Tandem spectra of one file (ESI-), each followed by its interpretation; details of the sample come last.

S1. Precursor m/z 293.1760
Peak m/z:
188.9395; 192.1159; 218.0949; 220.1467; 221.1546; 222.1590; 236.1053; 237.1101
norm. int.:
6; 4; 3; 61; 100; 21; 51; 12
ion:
-; -; -; C14H20O2-•; C14H21O2- (loss of C3H4O2); -; C13H16O4-•; -
Which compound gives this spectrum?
The ion is C17H25O4-. (p = 1.00). RT = 328 s

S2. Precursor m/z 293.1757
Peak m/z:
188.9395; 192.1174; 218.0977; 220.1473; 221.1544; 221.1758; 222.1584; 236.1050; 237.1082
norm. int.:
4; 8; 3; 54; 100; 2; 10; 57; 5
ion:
-; -; -; C14H20O2-•; C14H21O2- (loss of C3H4O2); -; -; C13H16O4-•; -
What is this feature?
The ion is C17H25O4-. (p = 1.00). RT = 330 s

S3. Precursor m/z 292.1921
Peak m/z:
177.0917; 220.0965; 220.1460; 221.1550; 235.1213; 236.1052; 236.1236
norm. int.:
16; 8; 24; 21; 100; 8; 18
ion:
C11H13O2-; -; -; C14H21O2- (loss of C3H5NO); C13H17NO3-•; -; -
Identity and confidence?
Likely formula C17H27NO3 ([M-H]-, ion C17H26NO3-). (p = 0.98). RT = 376 s

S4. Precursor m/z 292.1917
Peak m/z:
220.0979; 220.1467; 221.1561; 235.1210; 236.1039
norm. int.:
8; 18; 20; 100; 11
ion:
C12H14NO3- (loss of C5H12); C14H20O2-•; -; C13H17NO3-•; -
What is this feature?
Likely formula C17H27NO3 ([M-H]-, ion C17H26NO3-). (p = 0.96). RT = 378 s

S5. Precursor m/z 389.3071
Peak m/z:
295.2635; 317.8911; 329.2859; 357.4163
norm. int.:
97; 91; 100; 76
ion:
C19H35O2- (loss of C6H6O); -; C23H37O- (loss of C2H4O2); -
Best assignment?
The ion is C25H41O3-. (p = 0.92). RT = 582 s

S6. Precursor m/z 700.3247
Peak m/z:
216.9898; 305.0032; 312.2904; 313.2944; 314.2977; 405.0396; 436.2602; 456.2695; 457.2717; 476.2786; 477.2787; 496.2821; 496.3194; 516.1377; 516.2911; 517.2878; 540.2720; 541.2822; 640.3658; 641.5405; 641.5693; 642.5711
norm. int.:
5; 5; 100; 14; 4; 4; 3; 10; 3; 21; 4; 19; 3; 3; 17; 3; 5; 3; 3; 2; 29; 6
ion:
C7H3F2N2O2S-; -; -; -; -; -; -; -; -; -; -; -; -; -; -; -; -; -; -; -; -; -
What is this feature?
Ion C38H44F2N7O2S-; neutral C38H45F2N7O2S, RDBE 19; structure open. RT = 592 s

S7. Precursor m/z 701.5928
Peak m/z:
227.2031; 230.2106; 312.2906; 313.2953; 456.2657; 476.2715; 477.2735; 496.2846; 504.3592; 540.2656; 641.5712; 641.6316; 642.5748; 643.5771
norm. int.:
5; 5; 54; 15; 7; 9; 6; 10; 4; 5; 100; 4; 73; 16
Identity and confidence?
No annotation. RT = 632 s

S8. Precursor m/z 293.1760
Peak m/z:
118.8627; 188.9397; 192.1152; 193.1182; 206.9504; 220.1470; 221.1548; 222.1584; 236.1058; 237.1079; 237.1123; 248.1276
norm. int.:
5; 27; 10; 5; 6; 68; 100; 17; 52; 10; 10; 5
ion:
-; -; -; -; -; C14H20O2-•; C14H21O2- (loss of C3H4O2); -; C13H16O4-•; -; -; -
Best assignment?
Likely formula C17H26O4 ([M-H]-, ion C17H25O4-). (p = 0.95). RT = 826 s.
Chance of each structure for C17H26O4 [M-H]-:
CC(C)(C)C1=CC(O)(CCC(=O)O)C=C(C(C)(C)C)C1=O, p=33%
2-(3,5-ditert-butyl-4-hydroxyphenoxy)propanoic acid, CC(Oc1cc(C(C)(C)C)c(O)c(C(C)(C)C)c1)C(=O)O, p=10%
none of these, p=57%

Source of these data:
Instrument: Bruker timsTOF
Run details: run type: blank
Study: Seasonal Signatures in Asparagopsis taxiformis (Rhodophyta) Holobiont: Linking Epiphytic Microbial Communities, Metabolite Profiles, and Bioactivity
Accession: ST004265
